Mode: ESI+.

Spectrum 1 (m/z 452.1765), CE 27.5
strong (>30%): 85.0290 [C4H5O2+] 145.0495 [C6H9O4+]
medium (5-30%): 127.0392 [C6H7O3+] 97.0289 [C5H5O2+] 163.0602 [C6H11O5+] 69.0343 [C4H5O+] 61.0293 [C2H5O2+] 109.0288 [C6H5O2+] 81.0342 [C5H5O+] 91.0396 [C3H7O3+]
Result: Ion C18H30NO12+, likely [M+NH4]+ of C18H26O12; structure open. Confidence 0.99.
Ranked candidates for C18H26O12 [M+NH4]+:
  OCC1OC(OCC2OC(Oc3ccc(O)cc3)C(O)C(O)C2O)C(O)C(O)C1O 7%
  OCC1OC(OC2C(Oc3ccc(O)cc3)OC(CO)C(O)C2O)C(O)C(O)C1O 5%
  other 88%

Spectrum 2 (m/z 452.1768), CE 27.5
strong (>30%): 133.0497 [C5H9O4+] 115.0394 [C5H7O3+] 69.0343 [C4H5O+] 97.0289 [C5H5O2+] 87.0447 [C4H7O2+] 85.0291 [C4H5O2+] 141.0547 [C7H9O3+] 109.0288 [C6H5O2+] 165.0549 [C9H9O3+]
medium (5-30%): 57.0344 [C3H5O+]
Result: Composition C18H30NO12+; not identified further. Confidence 1.00.

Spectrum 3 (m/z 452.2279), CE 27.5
strong (>30%): 137.0597 [C8H9O2+] 167.0703 [C9H11O3+] 163.0754 [C10H11O2+]
medium (5-30%): 357.1693 [C21H25O5+] 131.0492 [C9H7O+] 325.1433 [C20H21O4+] 151.0753 [C9H11O2+] 375.1796 [C21H27O6+] 103.0546 [C8H7+] 175.0755 [C11H11O2+]
Result: Ion C23H34NO8+, likely [M+NH4]+ of C23H30O8; structure open. Class: Dibenzylbutane lignans. Confidence 1.00.
Ranked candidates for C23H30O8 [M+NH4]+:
  COc1cc(CC(COC(C)=O)C(CO)Cc2cc(OC)c(O)c(OC)c2)ccc1O (in silico) 13%
  COc1cc(CC(CO)C(COC(C)=O)Cc2cc(OC)c(O)c(OC)c2)ccc1O (in silico) 7%
  other 80%

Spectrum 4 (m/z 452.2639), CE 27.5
strong (>30%): 151.0753 [C9H11O2+] 181.0859 [C10H13O3+] 385.2006 [C23H29O5+]
medium (5-30%): 403.2112 [C23H31O6+] 370.1774 [C22H26O5+•] 166.0626 177.0913 [C11H13O2+] 217.1223 [C14H17O2+]
weak (<5%): 165.0914 [C10H13O2+] 148.0519
Result: Ion C24H38NO7+, likely [M+NH4]+ of C24H34O7; structure open. Class: Dibenzylbutane lignans. Confidence 0.97.

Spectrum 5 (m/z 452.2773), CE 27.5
strong (>30%): 311.2579 [C19H35O3+]
medium (5-30%): 62.0609 [C2H8NO+] 207.0653 [C11H11O4+] 69.0706 [C5H9+] 55.0551 [C4H7+] 280.2630 [C18H34NO+] 81.0706 [C6H9+] 95.0861 [C7H11+] 67.0550 [C5H7+] 163.0386 [C9H7O3+]
Result: [M+H]+ of LPE 16:1, C21H42NO7P (rule-based lipid annotation). Double-bond position and branching are not determined.

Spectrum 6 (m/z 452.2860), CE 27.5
strong (>30%): 167.1433 [C11H19O+] 95.0862 [C7H11+] 219.1749 [C15H23O+]
medium (5-30%): 133.1010 [C10H13+] 93.0706 [C7H9+] 105.0703 [C8H9+] 143.1068 [C8H15O2+] 107.0861 [C8H11+] 147.1173 [C11H15+] 81.0707 [C6H9+]
Result: Ion C21H42NO9+, likely [M+NH4]+ of C21H38O9; structure open. Confidence 0.94.

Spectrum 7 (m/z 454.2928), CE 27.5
strong (>30%): 313.2736 [C19H37O3+] 282.2790 [C18H36NO+]
medium (5-30%): 57.0708 [C4H9+] 62.0609 [C2H8NO+] 71.0863 [C5H11+] 85.1019 [C6H13+] 95.0861 [C7H11+] 98.9846 [H4O4P+] 81.0705 [C6H9+] 67.0550 [C5H7+]
Result: [M+H]+ of LPE 16:0, C21H44NO7P (rule-based lipid annotation).

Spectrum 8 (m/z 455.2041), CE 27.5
strong (>30%): 455.2042 [C24H32NaO7+ (precursor)]
medium (5-30%): 395.1834 [C22H28NaO5+]
weak (<5%): 151.0756 [C9H11O2+] 395.2354 440.1824 70.9761 91.9642
Result: Composition C24H32NaO7+; not identified further. Confidence 0.98.

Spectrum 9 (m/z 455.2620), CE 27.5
strong (>30%): 455.2623 [C22H40NaO8+ (precursor)] 411.2717 [C21H40NaO6+]
medium (5-30%): 369.2617 [C19H38NaO5+]
weak (<5%): 412.2765 105.0710 55.0551 93.0705
Result: Ion C22H40NaO8+, likely [M+Na]+ of C22H40O8; structure open. Confidence 0.94.

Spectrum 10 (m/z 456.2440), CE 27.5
strong (>30%): 127.1119 [C8H15O+] 109.1015 [C8H13+]
medium (5-30%): 145.1224 [C8H17O2+] 57.0343 [C3H5O+] 73.0292 [C3H5O2+] 85.0291 [C4H5O2+] 97.0289 [C5H5O2+] 69.0343 [C4H5O+] 83.0862 [C6H11+]
weak (<5%): 115.0392 [C5H7O3+]
Result: Ion C19H38NO11+, likely [M+NH4]+ of C19H34O11; structure open. Confidence 0.99.

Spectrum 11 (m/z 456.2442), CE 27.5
strong (>30%): 145.1223 [C8H17O2+]
medium (5-30%): 99.0809 [C6H11O+] 127.1119 [C8H15O+] 69.0343 [C4H5O+] 71.0863 [C5H11+] 133.0496 [C5H9O4+] 115.0393 [C5H7O3+] 85.0290 [C4H5O2+] 87.0446 [C4H7O2+] 97.0289 [C5H5O2+]
Result: Ion C19H38NO11+, likely [M+NH4]+ of C19H34O11; structure open. Class: Fatty Acyls. Confidence 0.97.
Ranked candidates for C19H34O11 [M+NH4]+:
  CCCCCC(=O)CCOC1OC(COC2OCC(O)(CO)C2O)C(O)C(O)C1O (in silico) 9%
  CCCCCC(=O)CCOC1OC(CO)C(O)C(O)C1OC1OCC(O)(CO)C1O (in silico) 3%
  other 88%

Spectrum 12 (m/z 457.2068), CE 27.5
strong (>30%): 209.1536 [C13H21O2+] 151.1118 [C10H15O+] 133.1012 [C10H13+] 137.0961 [C9H13O+] 165.1274 [C11H17O+]
medium (5-30%): 191.1431 [C13H19O+] 85.0291 [C4H5O2+] 121.1013 [C9H13+] 107.0859 [C8H11+] 69.0342 [C4H5O+]
Result: Composition C22H33O10+; not identified further. Class: Fatty Acyls. Confidence 0.99.

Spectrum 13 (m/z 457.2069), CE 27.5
strong (>30%): 209.1536 [C13H21O2+] 151.1117 [C10H15O+] 191.1430 [C13H19O+] 107.0859 [C8H11+] 121.1014 [C9H13+]
medium (5-30%): 133.1012 [C10H13+] 149.1325 [C11H17+] 95.0860 [C7H11+] 109.1014 [C8H13+] 137.0961 [C9H13O+]
Result: Composition C22H33O10+; not identified further. Confidence 0.95.

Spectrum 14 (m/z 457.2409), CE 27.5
strong (>30%): 457.2411 [C21H38NaO9+ (precursor)]
medium (5-30%): 279.1930 [C15H28NaO3+] 277.1771 [C15H26NaO3+]
weak (<5%): 203.0530 [C6H12NaO6+] 413.1793 [C18H30NaO9+] 201.0375 [C6H10NaO6+] 371.1657 149.0964 [C10H13O+] 71.0499 [C4H7O+] 85.0292 [C4H5O2+]
Result: Ion C21H38NaO9+, likely [M+Na]+ of C21H38O9; structure open. Confidence 0.96.

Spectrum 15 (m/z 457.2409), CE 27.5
strong (>30%): 457.2394 [C21H38NaO9+ (precursor)]
medium (5-30%): 413.1776 [C18H30NaO9+]
weak (<5%): 371.1671 [C16H28NaO8+] 209.1143 [C10H18NaO3+] 203.0524 [C6H12NaO6+] 277.1769 [C15H26NaO3+] 191.1049 [C10H16NaO2+] 295.1875 [C15H28NaO4+] 245.0643 [C8H14NaO7+] 81.0704 [C6H9+]
Result: Ion C21H38NaO9+, likely [M+Na]+ of C21H38O9; structure open. Confidence 0.97.

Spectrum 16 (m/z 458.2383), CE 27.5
strong (>30%): 165.0911 [C10H13O2+]
medium (5-30%): 279.1590 [C16H23O4+] 261.1485 [C16H21O3+] 85.0291 [C4H5O2+]
weak (<5%): 137.0960 [C9H13O+] 127.0756 166.0946 109.1014 81.0705
Result: Ion C22H36NO9+, likely [M+NH4]+ of C22H32O9; structure open. Confidence 0.98.

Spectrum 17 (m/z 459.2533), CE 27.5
strong (>30%): 459.2531 [C30H35O4+ (precursor)] 441.2426 [C30H33O3+]
medium (5-30%): 155.0855 [C12H11+] 169.1012 [C13H13+] 83.0499 [C5H7O+] 93.0704 [C7H9+] 207.1170 [C16H15+] 95.0860 [C7H11+] 219.1168 [C17H15+] 259.1480 [C20H19+]
Result: Tentative composition C30H35O4+. Confidence 0.89.

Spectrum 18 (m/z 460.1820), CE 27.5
strong (>30%): 195.1018 [C11H15O3+] 85.0291 [C4H5O2+] 127.0392 [C6H7O3+] 163.0756 [C10H11O2+] 107.0496 [C7H7O+]
medium (5-30%): 87.0083 [C3H3O3+] 97.0290 [C5H5O2+] 69.0343 [C4H5O+] 81.0342 [C5H5O+] 109.0289 [C6H5O2+]
Result: Ion C20H30NO11+, likely [M+NH4]+ of C20H26O11; structure open. Confidence 0.99.
Ranked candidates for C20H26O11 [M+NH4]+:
  C=CCc1cc(OC)c(OC2OC(COC(=O)CC(=O)O)C(O)C(O)C2O)c(OC)c1 (in silico) 11%
  other 89%

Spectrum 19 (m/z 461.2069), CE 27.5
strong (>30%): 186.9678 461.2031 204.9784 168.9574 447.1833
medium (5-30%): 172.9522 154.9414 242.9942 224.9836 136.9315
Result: Not annotated.

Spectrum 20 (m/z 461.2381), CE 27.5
strong (>30%): 177.1638 [C13H21+] 121.1014 [C9H13+] 213.1849 [C13H25O2+]
medium (5-30%): 107.0859 [C8H11+] 95.0861 [C7H11+] 195.1744 [C13H23O+] 99.0810 [C6H11O+] 69.0707 [C5H9+] 81.0706 [C6H9+] 93.0705 [C7H9+]
Result: Composition C22H37O10+; not identified further. Confidence 1.00.

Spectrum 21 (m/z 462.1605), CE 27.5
strong (>30%): 197.0808 [C10H13O4+]
medium (5-30%): 155.0703 [C8H11O3+] 140.0468 [C7H8O3+•] 85.0290 [C4H5O2+] 127.0393 [C6H7O3+]
weak (<5%): 97.0289 [C5H5O2+] 87.0085 198.0843 69.0341 177.0546
Result: Ion C19H28NO12+, likely [M+NH4]+ of C19H24O12; structure open. Confidence 0.99.
Ranked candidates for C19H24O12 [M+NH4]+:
  COc1cc(C(C)=O)cc(OC)c1OC1OC(COC(=O)CC(=O)O)C(O)C(O)C1O (in silico) 20%
  other 80%

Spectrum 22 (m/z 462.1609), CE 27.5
strong (>30%): 197.0810 [C10H13O4+]
medium (5-30%): 155.0704 [C8H11O3+] 140.0468 [C7H8O3+•] 85.0290 [C4H5O2+]
weak (<5%): 97.0292 [C5H5O2+] 127.0391 [C6H7O3+] 69.0342 87.0083 109.0286 145.0493
Result: Ion C19H28NO12+, likely [M+NH4]+ of C19H24O12; structure open. Confidence 0.99.
Ranked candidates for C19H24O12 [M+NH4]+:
  COc1cc(C(C)=O)cc(OC)c1OC1OC(COC(=O)CC(=O)O)C(O)C(O)C1O (in silico) 20%
  other 80%

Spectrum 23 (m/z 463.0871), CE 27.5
strong (>30%): 287.0548 [C15H11O6+]
weak (<5%): 153.0183 [C7H5O4+] 288.0581 463.0865 [C21H19O12+ (precursor)]
Result: Luteolin 7-glucuronide, O=C(O)C1OC(Oc2cc(O)c3c(=O)cc(-c4ccc(O)c(O)c4)oc3c2)C(O)C(O)C1O or a close isomer (C21H18O12, [M+H]+). Confidence 0.95.
Ranked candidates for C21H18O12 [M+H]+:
  Luteolin 7-glucuronide, O=C(O)C1OC(Oc2cc(O)c3c(=O)cc(-c4ccc(O)c(O)c4)oc3c2)C(O)C(O)C1O 31%
  Luteolin 3'-o-glucuronide, O=C(O)C1OC(Oc2cc(-c3cc(=O)c4c(O)cc(O)cc4o3)ccc2O)C(O)C(O)C1O 5%
  other 64%

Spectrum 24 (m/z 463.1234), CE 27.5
strong (>30%): 313.0703 [C17H13O6+] 343.0812 [C18H15O7+] 367.0812 [C20H15O7+] 397.0914 [C21H17O8+]
medium (5-30%): 427.1025 [C22H19O9+] 409.0912 [C22H17O8+] 445.1134 [C22H21O10+] 298.0471 [C16H10O6+•] 339.0861 [C19H15O6+] 328.0575 [C17H12O7+•]
Result: Putatively Isoscoparin (C22H22O11, [M+H]+): COc1cc(-c2cc(=O)c3c(O)c(C4OC(CO)C(O)C(O)C4O)c(O)cc3o2)ccc1O A positional isomer or stereoisomer could give the same spectrum.

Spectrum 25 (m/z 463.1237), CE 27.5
strong (>30%): 313.0705 [C17H13O6+] 343.0812 [C18H15O7+] 367.0812 [C20H15O7+]
medium (5-30%): 339.0864 [C19H15O6+] 283.0599 [C16H11O5+] 427.1024 [C22H19O9+] 409.0917 [C22H17O8+] 397.0920 [C21H17O8+] 353.1022 [C20H17O6+] 391.0810 [C22H15O7+]
Result: Composition C22H23O11+; not identified further. Class: Flavonoids. Confidence 1.00.

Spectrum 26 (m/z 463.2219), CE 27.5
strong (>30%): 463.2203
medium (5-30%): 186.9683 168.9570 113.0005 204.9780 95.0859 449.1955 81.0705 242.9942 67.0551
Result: No confident match or formula.

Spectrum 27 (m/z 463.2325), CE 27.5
strong (>30%): 151.0753 [C9H11O2+] 181.0858 [C10H13O3+]
medium (5-30%): 370.1771 [C22H26O5+•] 385.2004 [C23H29O5+] 166.0624 [C9H10O3+•] 177.0910 [C11H13O2+] 107.0495 [C7H7O+] 148.0518 136.0518 165.0909 [C10H13O2+]
Result: Ion C25H35O8+, likely [M+H]+ of C25H34O8; structure open. Confidence 1.00.

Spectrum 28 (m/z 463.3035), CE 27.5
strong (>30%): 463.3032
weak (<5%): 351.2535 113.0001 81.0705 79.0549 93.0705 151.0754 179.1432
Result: Not annotated.

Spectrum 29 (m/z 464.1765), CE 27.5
strong (>30%): 153.0547 [C8H9O3+] 73.0292 [C3H5O2+] 121.0287 [C7H5O2+] 97.0289 [C5H5O2+] 115.0393 [C5H7O3+] 85.0290 [C4H5O2+] 69.0343 [C4H5O+] 57.0344 [C3H5O+] 137.0597
medium (5-30%): 133.0496 [C5H9O4+]
Result: Gaultherin, C19H26O12, [M+NH4]+, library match (level 2). SMILES COC(=O)c1ccccc1OC1OC(COC2OCC(O)C(O)C2O)C(O)C(O)C1O Regioisomers cannot be ruled out by MS2.

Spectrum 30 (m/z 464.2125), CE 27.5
strong (>30%): 85.0290 [C4H5O2+] 145.0495 [C6H9O4+]
medium (5-30%): 163.0603 [C6H11O5+] 127.0391 [C6H7O3+] 97.0289 [C5H5O2+] 69.0343 [C4H5O+] 464.2151 [C20H34NO11+ (precursor)] 61.0293 [C2H5O2+] 109.0289 [C6H5O2+] 81.0341 [C5H5O+]
Result: Ion C20H34NO11+, likely [M+NH4]+ of C20H30O11; structure open. Confidence 0.98.
Ranked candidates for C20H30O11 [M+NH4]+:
  OCC1OC(OCC2OC(OCCc3ccccc3)C(O)C(O)C2O)C(O)C(O)C1O 13%
  Phenethyl sophoroside, OCC1OC(OC2C(OCCc3ccccc3)OC(CO)C(O)C2O)C(O)C(O)C1O 7%
  other 80%

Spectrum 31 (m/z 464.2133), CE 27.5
strong (>30%): 85.0291 [C4H5O2+] 145.0497 [C6H9O4+]
medium (5-30%): 163.0603 [C6H11O5+] 127.0392 [C6H7O3+] 97.0290 [C5H5O2+] 135.0443 [C8H7O2+] 69.0344 [C4H5O+] 109.0289 [C6H5O2+] 61.0293 [C2H5O2+] 105.0703 [C8H9+]
Result: Ion C20H34NO11+, likely [M+NH4]+ of C20H30O11; structure open. Confidence 0.97.
Ranked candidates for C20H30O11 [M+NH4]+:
  OCC1OC(OCC2OC(OCCc3ccccc3)C(O)C(O)C2O)C(O)C(O)C1O 13%
  Phenethyl sophoroside, OCC1OC(OC2C(OCCc3ccccc3)OC(CO)C(O)C2O)C(O)C(O)C1O 7%
  other 80%

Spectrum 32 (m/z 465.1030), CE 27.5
strong (>30%): 303.0497 [C15H11O7+]
medium (5-30%): 61.0293 [C2H5O2+] 85.0290 [C4H5O2+]
weak (<5%): 229.0497 [C13H9O4+] 137.0234 [C7H5O3+] 153.0184 [C7H5O4+] 91.0396 [C3H7O3+] 97.0289 [C5H5O2+] 304.0527 257.0444 [C14H9O5+]
Result: [M+H]+ of Hyperoside (C21H20O12); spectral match. c1cc(-c2oc3cc(O)cc(O)c3c(=O)c2OC2OC(CO)C(O)C(O)C2O)cc(O)c1O Alternative with the same formula: Isoquercitroside (O=c1c(OC2OC(C(O)CO)C(O)C2O)c(-c2ccc(O)c(O)c2)oc2cc(O)cc(O)c12).

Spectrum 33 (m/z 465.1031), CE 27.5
strong (>30%): 303.0497 [C15H11O7+]
medium (5-30%): 61.0292 [C2H5O2+] 85.0291 [C4H5O2+]
weak (<5%): 229.0494 [C13H9O4+] 91.0396 [C3H7O3+] 304.0530 137.0234 [C7H5O3+] 153.0182 [C7H5O4+] 97.0290 [C5H5O2+] 257.0446 [C14H9O5+]
Result: C21H20O12, seen as [M+H]+. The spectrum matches Hyperoside, O=c1c(OC2OC(CO)C(O)C(O)C2O)c(-c2ccc(O)c(O)c2)oc2cc(O)cc(O)c12 (MSI level 2). Ambiguous: Isoquercitroside (O=c1c(OC2OC(C(O)CO)C(O)C2O)c(-c2ccc(O)c(O)c2)oc2cc(O)cc(O)c12) fits too.

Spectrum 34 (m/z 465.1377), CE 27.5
strong (>30%): 465.1357 [C20H26NaO11+ (precursor)]
medium (5-30%): 421.1470 [C19H26NaO9+] 216.0758 [C11H13NaO3+•] 217.0833 [C11H14NaO3+]
weak (<5%): 379.1355 271.0415 345.0989 448.1011 201.0526 [C10H10NaO3+] 420.1083
Result: Ion C20H26NaO11+, likely [M+Na]+ of C20H26O11; structure open. Confidence 0.92.
Ranked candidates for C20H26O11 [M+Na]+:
  CC=Cc1cc(OC)c(OC2OC(COC(=O)CC(=O)O)C(O)C(O)C2O)c(OC)c1 (in silico) 18%
  other 82%

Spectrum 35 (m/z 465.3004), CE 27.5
strong (>30%): 465.3002 [C30H41O4+ (precursor)]
medium (5-30%): 169.1014 [C13H13+] 325.2165 95.0861 [C7H11+] 209.1325 [C16H17+] 157.1013 [C12H13+] 119.0858 [C9H11+] 105.0703 [C8H9+] 183.1169 [C14H15+] 145.1014 [C11H13+]
Result: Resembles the [M+H-2H2O]+ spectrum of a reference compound (CC(C)=CC1CC(C2CCC3(C)C4=CCC5C(C)(C)C(O)CCC5(C)C4CC(C=O)=C23)C(O)O1, m/z 433.3101); the precursor differs by +O2. (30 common, 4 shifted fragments) That gives C30H41O4+. Treat the relationship as a lead only.

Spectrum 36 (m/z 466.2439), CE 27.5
strong (>30%): 151.0754 [C9H11O2+] 167.0704 [C9H11O3+] 371.1852 [C22H27O5+]
medium (5-30%): 177.0911 [C11H13O2+] 163.0755 [C10H11O2+] 137.0596 [C8H9O2+] 389.1964 [C22H29O6+] 181.0861 [C10H13O3+] 107.0495 [C7H7O+] 339.1584 [C21H23O4+]
Result: Ion C24H36NO8+, likely [M+NH4]+ of C24H32O8; structure open. Confidence 1.00.

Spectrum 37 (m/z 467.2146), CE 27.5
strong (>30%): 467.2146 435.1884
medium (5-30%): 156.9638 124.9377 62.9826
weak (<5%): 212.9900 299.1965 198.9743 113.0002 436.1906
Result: Not annotated.

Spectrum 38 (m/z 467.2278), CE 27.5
strong (>30%): 107.0859 [C8H11+] 201.1638 [C15H21+] 145.1011 [C11H13+] 85.0290 [C4H5O2+] 159.1169 [C12H15+] 81.0705 [C6H9+] 105.0702 [C8H9+] 127.0391 [C6H7O3+] 119.0858 [C9H11+] 121.1014 [C9H13+]
Result: Composition C24H35O9+; not identified further. Confidence 0.99.

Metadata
Species named by the depositors: Rostellularia procumbens
MS platform: Q Exactive
Project: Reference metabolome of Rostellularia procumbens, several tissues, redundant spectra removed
